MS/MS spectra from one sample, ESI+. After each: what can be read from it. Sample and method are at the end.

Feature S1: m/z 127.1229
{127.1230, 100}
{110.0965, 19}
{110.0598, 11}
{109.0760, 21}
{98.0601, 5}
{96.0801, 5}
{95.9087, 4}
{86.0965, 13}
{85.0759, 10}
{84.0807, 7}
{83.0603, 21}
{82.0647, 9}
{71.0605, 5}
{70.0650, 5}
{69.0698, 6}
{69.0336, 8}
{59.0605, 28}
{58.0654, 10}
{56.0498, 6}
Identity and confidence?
Composition C7H15N2+; not identified further. Estimated probability 1.00. Retention 579 s.
Fragment ions: 56.0498: C3H6N+ (loss of C4H9N); 58.0654: C3H8N+ (loss of C4H7N); 59.0605: C2H7N2+ (loss of C5H8); 69.0698: C5H9+ (loss of C2H6N2); 70.0650: C4H8N+ (loss of C3H7N); 71.0605: C3H7N2+ (loss of C4H8); 82.0647: C5H8N+ (loss of C2H7N); 83.0603: C4H7N2+ (loss of C3H8); 84.0807: C5H10N+ (loss of C2H5N); 85.0759: C4H9N2+ (loss of C3H6); 86.0965: C5H12N+ (loss of C2H3N); 96.0801: C6H10N+ (loss of CH5N); 110.0965: C7H12N+ (loss of NH3); 127.1230: precursor

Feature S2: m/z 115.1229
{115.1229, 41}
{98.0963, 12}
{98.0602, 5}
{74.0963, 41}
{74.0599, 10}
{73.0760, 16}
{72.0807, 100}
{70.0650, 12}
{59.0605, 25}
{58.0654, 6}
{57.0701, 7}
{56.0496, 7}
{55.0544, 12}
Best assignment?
Composition C6H15N2+; not identified further. Estimated probability 1.00. Retention 579 s.
Fragment ions: 55.0544: C4H7+ (loss of C2H8N2); 56.0496: C3H6N+ (loss of C3H9N); 57.0701: C4H9+ (loss of C2H6N2); 58.0654: C3H8N+ (loss of C3H7N); 59.0605: C2H7N2+ (loss of C4H8); 70.0650: C4H8N+ (loss of C2H7N); 72.0807: C4H10N+ (loss of C2H5N); 73.0760: C3H9N2+ (loss of C3H6); 74.0963: C4H12N+ (loss of C2H3N); 98.0963: C6H12N+ (loss of NH3); 115.1229: precursor

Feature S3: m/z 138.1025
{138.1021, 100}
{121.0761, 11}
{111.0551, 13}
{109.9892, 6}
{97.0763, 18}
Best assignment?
Composition C7H12N3+; not identified further. Estimated probability 0.99. Retention 579 s.
Fragment ions: 97.0763: C5H9N2+ (loss of C2H3N); 121.0761: C7H9N2+ (loss of NH3); 138.1021: precursor

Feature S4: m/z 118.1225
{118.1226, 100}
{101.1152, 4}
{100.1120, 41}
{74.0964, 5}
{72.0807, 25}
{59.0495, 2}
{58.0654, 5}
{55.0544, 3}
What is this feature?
Likely formula C6H15NO ([M+H]+, ion C6H16NO+). Estimated probability 0.98. Retention 580 s.
Structure candidates for C6H15NO [M+H]+, most likely first: 0.38 N,N-Diethylethanolamine, CCN(CC)CCO; 0.07 3-(ethylamino)butan-2-ol, CCNC(C)C(C)O; 0.55 other
Fragment ions: 55.0544: C4H7+ (loss of C2H9NO); 58.0654: C3H8N+ (loss of C3H8O); 72.0807: C4H10N+ (loss of C2H6O); 74.0964: C4H12N+ (loss of C2H4O); 100.1120: C6H14N+ (loss of H2O); 118.1226: precursor

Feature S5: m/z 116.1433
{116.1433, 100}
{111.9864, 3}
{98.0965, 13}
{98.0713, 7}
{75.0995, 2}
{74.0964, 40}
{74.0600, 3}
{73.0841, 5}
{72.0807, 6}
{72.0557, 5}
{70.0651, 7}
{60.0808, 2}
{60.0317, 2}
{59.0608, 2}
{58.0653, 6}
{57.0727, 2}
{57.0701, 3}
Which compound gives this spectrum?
Likely formula C7H17N ([M+H]+, ion C7H18N+). Likely class: Organonitrogen compounds. Estimated probability 0.93. Retention 580 s.
Structure candidates for C7H17N [M+H]+, most likely first: 0.10 N,N-diethylpropan-2-amine, CCN(CC)C(C)C; 0.06 CCCN(CC)CC; 0.84 other
Fragment ions: 57.0701: C4H9+ (loss of C3H9N); 58.0653: C3H8N+ (loss of C4H10); 60.0808: C3H10N+ (loss of C4H8); 72.0807: C4H10N+ (loss of C3H8); 74.0964: C4H12N+ (loss of C3H6); 116.1433: precursor

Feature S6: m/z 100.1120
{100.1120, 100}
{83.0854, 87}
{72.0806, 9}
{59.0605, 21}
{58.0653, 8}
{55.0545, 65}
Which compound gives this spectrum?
Composition C6H14N+; not identified further. Likely class: Organonitrogen compounds. May be an in-source fragment. Estimated probability 1.00. Retention 580 s.
Fragment ions: 55.0545: C4H7+ (loss of C2H7N); 58.0653: C3H8N+ (loss of C3H6); 72.0806: C4H10N+ (loss of C2H4); 83.0854: C6H11+ (loss of NH3); 100.1120: precursor

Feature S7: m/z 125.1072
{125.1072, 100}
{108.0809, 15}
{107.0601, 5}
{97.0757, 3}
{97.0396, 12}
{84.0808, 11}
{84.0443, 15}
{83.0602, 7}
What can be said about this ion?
Composition C7H13N2+; not identified further. Estimated probability 0.97. Retention 582 s.
Fragment ions: 83.0602: C4H7N2+ (loss of C3H6); 84.0808: C5H10N+ (loss of C2H3N); 97.0757: C5H9N2+ (loss of C2H4); 108.0809: C7H10N+ (loss of NH3); 125.1072: precursor

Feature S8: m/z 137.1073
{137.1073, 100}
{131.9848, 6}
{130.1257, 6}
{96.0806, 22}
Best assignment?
Composition C8H13N2+; not identified further. Estimated probability 0.98. Retention 582 s.
Fragment ions: 96.0806: C6H10N+ (loss of C2H3N); 137.1073: precursor

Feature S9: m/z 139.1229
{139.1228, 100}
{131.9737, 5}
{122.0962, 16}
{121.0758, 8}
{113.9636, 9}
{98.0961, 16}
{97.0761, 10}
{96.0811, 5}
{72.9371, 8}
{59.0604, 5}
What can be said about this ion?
Composition C8H15N2+; not identified further. Estimated probability 1.00. Retention 582 s.
Fragment ions: 59.0604: C2H7N2+ (loss of C6H8); 96.0811: C6H10N+ (loss of C2H5N); 97.0761: C5H9N2+ (loss of C3H6); 98.0961: C6H12N+ (loss of C2H3N); 122.0962: C8H12N+ (loss of NH3); 139.1228: precursor

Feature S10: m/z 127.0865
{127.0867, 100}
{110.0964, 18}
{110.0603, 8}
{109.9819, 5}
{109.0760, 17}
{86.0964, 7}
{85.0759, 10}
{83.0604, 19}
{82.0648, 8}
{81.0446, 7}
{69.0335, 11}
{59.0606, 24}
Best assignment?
Composition C6H11N2O+; not identified further. Estimated probability 0.99. Retention 582 s.
Fragment ions: 59.0606: C2H7N2+ (loss of C4H4O); 69.0335: C4H5O+ (loss of C2H6N2); 81.0446: C4H5N2+ (loss of C2H6O); 82.0648: C5H8N+ (loss of CH3NO); 83.0604: C4H7N2+ (loss of C2H4O); 85.0759: C4H9N2+ (loss of C2H2O); 109.0760: C6H9N2+ (loss of H2O); 110.0603: C6H8NO+ (loss of NH3); 127.0867: precursor

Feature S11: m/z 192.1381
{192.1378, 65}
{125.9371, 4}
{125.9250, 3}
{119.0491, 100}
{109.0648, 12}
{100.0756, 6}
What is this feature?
Composition C12H18NO+; not identified further. Likely class: Benzene and substituted derivatives. Estimated probability 1.00. Retention 583 s.
Fragment ions: 100.0756: C5H10NO+ (loss of C7H8); 109.0648: C7H9O+ (loss of C5H9N); 119.0491: C8H7O+ (loss of C4H11N); 192.1378: precursor

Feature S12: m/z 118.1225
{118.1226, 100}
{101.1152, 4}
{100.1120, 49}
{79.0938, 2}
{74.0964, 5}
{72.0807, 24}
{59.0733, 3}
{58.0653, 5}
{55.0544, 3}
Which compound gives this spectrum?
Likely formula C6H15NO ([M+H]+, ion C6H16NO+). Estimated probability 0.99. Retention 583 s.
Structure candidates for C6H15NO [M+H]+, most likely first: 0.38 N,N-Diethylethanolamine, CCN(CC)CCO; 0.07 3-(ethylamino)butan-2-ol, CCNC(C)C(C)O; 0.55 other
Fragment ions: 55.0544: C4H7+ (loss of C2H9NO); 58.0653: C3H8N+ (loss of C3H8O); 72.0807: C4H10N+ (loss of C2H6O); 74.0964: C4H12N+ (loss of C2H4O); 100.1120: C6H14N+ (loss of H2O); 118.1226: precursor

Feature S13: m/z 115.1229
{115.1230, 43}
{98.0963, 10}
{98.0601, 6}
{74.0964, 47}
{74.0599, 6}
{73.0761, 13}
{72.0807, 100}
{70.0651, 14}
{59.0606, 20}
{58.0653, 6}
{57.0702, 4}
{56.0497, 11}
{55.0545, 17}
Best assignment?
Composition C6H15N2+; not identified further. Estimated probability 1.00. Retention 583 s.
Fragment ions: 55.0545: C4H7+ (loss of C2H8N2); 56.0497: C3H6N+ (loss of C3H9N); 58.0653: C3H8N+ (loss of C3H7N); 59.0606: C2H7N2+ (loss of C4H8); 70.0651: C4H8N+ (loss of C2H7N); 72.0807: C4H10N+ (loss of C2H5N); 73.0761: C3H9N2+ (loss of C3H6); 74.0964: C4H12N+ (loss of C2H3N); 98.0963: C6H12N+ (loss of NH3); 115.1230: precursor

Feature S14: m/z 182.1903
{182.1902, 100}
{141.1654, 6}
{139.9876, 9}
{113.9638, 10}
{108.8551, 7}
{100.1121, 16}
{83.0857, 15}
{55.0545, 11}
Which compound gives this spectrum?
Composition C12H24N+; not identified further. Likely class: Organonitrogen compounds. Estimated probability 1.00. Retention 583 s.
Fragment ions: 55.0545: C4H7+ (loss of C8H17N); 83.0857: C6H11+ (loss of C6H13N); 100.1121: C6H14N+ (loss of C6H10); 182.1902: precursor

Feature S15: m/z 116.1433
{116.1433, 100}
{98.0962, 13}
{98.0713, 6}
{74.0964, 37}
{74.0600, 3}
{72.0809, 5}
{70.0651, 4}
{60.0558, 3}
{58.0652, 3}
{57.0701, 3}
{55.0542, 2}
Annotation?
Likely formula C7H17N ([M+H]+, ion C7H18N+). Likely class: Organonitrogen compounds. Estimated probability 0.96. Retention 584 s.
Structure candidates for C7H17N [M+H]+, most likely first: 0.10 N,N-diethylpropan-2-amine, CCN(CC)C(C)C; 0.06 CCCN(CC)CC; 0.84 other
Fragment ions: 55.0542: C4H7+ (loss of C3H11N); 57.0701: C4H9+ (loss of C3H9N); 58.0652: C3H8N+ (loss of C4H10); 72.0809: C4H10N+ (loss of C3H8); 74.0964: C4H12N+ (loss of C3H6); 116.1433: precursor

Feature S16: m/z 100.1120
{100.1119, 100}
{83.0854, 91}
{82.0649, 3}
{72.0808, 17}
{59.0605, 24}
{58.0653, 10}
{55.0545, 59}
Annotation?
Composition C6H14N+; not identified further. Likely class: Organonitrogen compounds. May be an in-source fragment. Estimated probability 1.00. Retention 585 s.
Fragment ions: 55.0545: C4H7+ (loss of C2H7N); 58.0653: C3H8N+ (loss of C3H6); 72.0808: C4H10N+ (loss of C2H4); 83.0854: C6H11+ (loss of NH3); 100.1119: precursor

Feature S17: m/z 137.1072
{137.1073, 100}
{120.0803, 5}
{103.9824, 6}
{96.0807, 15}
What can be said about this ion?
Composition C8H13N2+; not identified further. Estimated probability 0.99. Retention 585 s.
Fragment ions: 96.0807: C6H10N+ (loss of C2H3N); 120.0803: C8H10N+ (loss of NH3); 137.1073: precursor

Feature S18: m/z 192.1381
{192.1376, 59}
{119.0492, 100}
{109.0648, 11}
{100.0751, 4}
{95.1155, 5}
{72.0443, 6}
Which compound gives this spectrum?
Composition C12H18NO+; not identified further. Likely class: Benzene and substituted derivatives. Estimated probability 1.00. Retention 586 s.
Fragment ions: 72.0443: C3H6NO+ (loss of C9H12); 100.0751: C5H10NO+ (loss of C7H8); 109.0648: C7H9O+ (loss of C5H9N); 119.0492: C8H7O+ (loss of C4H11N); 192.1376: precursor

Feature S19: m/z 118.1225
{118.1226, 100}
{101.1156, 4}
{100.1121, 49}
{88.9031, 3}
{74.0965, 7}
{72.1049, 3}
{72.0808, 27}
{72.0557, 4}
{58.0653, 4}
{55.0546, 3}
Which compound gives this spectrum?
Likely formula C6H15NO ([M+H]+, ion C6H16NO+). Estimated probability 0.97. Retention 586 s.
Structure candidates for C6H15NO [M+H]+, most likely first: 0.37 N,N-Diethylethanolamine, CCN(CC)CCO; 0.07 3-(ethylamino)butan-2-ol, CCNC(C)C(C)O; 0.56 other
Fragment ions: 55.0546: C4H7+ (loss of C2H9NO); 58.0653: C3H8N+ (loss of C3H8O); 72.0808: C4H10N+ (loss of C2H6O); 74.0965: C4H12N+ (loss of C2H4O); 100.1121: C6H14N+ (loss of H2O); 118.1226: precursor

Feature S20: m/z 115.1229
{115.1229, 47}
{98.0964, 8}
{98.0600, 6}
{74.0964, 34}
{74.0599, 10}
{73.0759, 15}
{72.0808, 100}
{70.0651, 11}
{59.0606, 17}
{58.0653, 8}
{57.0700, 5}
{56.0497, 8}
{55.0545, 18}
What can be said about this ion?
Composition C6H15N2+; not identified further. Estimated probability 1.00. Retention 586 s.
Fragment ions: 55.0545: C4H7+ (loss of C2H8N2); 56.0497: C3H6N+ (loss of C3H9N); 57.0700: C4H9+ (loss of C2H6N2); 58.0653: C3H8N+ (loss of C3H7N); 59.0606: C2H7N2+ (loss of C4H8); 70.0651: C4H8N+ (loss of C2H7N); 72.0808: C4H10N+ (loss of C2H5N); 73.0759: C3H9N2+ (loss of C3H6); 74.0964: C4H12N+ (loss of C2H3N); 98.0964: C6H12N+ (loss of NH3); 115.1229: precursor

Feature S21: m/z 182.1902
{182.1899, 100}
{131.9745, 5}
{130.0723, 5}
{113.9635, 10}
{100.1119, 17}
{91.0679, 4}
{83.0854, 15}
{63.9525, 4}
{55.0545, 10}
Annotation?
Composition C12H24N+; not identified further. Likely class: Organonitrogen compounds. Estimated probability 1.00. Retention 587 s.
Fragment ions: 55.0545: C4H7+ (loss of C8H17N); 83.0854: C6H11+ (loss of C6H13N); 100.1119: C6H14N+ (loss of C6H10); 182.1899: precursor

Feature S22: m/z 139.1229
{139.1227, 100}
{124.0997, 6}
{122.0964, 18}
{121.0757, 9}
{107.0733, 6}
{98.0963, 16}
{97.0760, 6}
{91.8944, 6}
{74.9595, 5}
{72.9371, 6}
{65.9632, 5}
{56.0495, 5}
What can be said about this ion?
Composition C8H15N2+; not identified further. Estimated probability 0.97. Retention 587 s.
Fragment ions: 56.0495: C3H6N+ (loss of C5H9N); 97.0760: C5H9N2+ (loss of C3H6); 98.0963: C6H12N+ (loss of C2H3N); 107.0733: C7H9N+•; 122.0964: C8H12N+ (loss of NH3); 139.1227: precursor

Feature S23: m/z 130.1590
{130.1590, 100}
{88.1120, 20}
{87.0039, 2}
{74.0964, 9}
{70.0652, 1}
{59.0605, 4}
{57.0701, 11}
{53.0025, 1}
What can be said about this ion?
Composition C8H20N+; not identified further. Likely class: Organonitrogen compounds. Estimated probability 1.00. Retention 588 s.
Fragment ions: 57.0701: C4H9+ (loss of C4H11N); 74.0964: C4H12N+ (loss of C4H8); 88.1120: C5H14N+ (loss of C3H6); 130.1590: precursor

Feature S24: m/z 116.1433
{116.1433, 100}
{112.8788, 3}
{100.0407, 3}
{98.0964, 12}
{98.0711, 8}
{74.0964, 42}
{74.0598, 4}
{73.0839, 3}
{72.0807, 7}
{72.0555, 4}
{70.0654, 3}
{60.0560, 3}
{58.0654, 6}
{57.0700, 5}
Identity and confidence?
Likely formula C7H17N ([M+H]+, ion C7H18N+). Likely class: Organonitrogen compounds. Estimated probability 0.94. Retention 588 s.
Structure candidates for C7H17N [M+H]+, most likely first: 0.10 N,N-diethylpropan-2-amine, CCN(CC)C(C)C; 0.06 CCCN(CC)CC; 0.84 other
Fragment ions: 57.0700: C4H9+ (loss of C3H9N); 58.0654: C3H8N+ (loss of C4H10); 72.0807: C4H10N+ (loss of C3H8); 74.0964: C4H12N+ (loss of C3H6); 116.1433: precursor

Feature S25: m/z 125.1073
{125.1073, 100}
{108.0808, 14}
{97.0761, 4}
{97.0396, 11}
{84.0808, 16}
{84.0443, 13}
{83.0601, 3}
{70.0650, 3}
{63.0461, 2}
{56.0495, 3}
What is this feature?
Composition C7H13N2+; not identified further. Estimated probability 0.97. Retention 589 s.
Fragment ions: 56.0495: C3H6N+ (loss of C4H7N); 70.0650: C4H8N+ (loss of C3H5N); 83.0601: C4H7N2+ (loss of C3H6); 84.0808: C5H10N+ (loss of C2H3N); 97.0761: C5H9N2+ (loss of C2H4); 108.0808: C7H10N+ (loss of NH3); 125.1073: precursor

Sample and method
Organism or sample type: Mus musculus
Mass spectrometer: Q Exactive
Study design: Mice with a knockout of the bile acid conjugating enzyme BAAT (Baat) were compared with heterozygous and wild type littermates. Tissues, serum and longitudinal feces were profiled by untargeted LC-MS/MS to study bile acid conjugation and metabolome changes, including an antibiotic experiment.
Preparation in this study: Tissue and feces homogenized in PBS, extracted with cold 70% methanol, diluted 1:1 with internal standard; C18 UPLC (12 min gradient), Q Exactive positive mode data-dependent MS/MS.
Genotype: Baat knockout
Extract: 70% methanol
Material: liver
Title: BAAT knockout mouse metabolome
Tags: Mouse, bile acid, BAAT
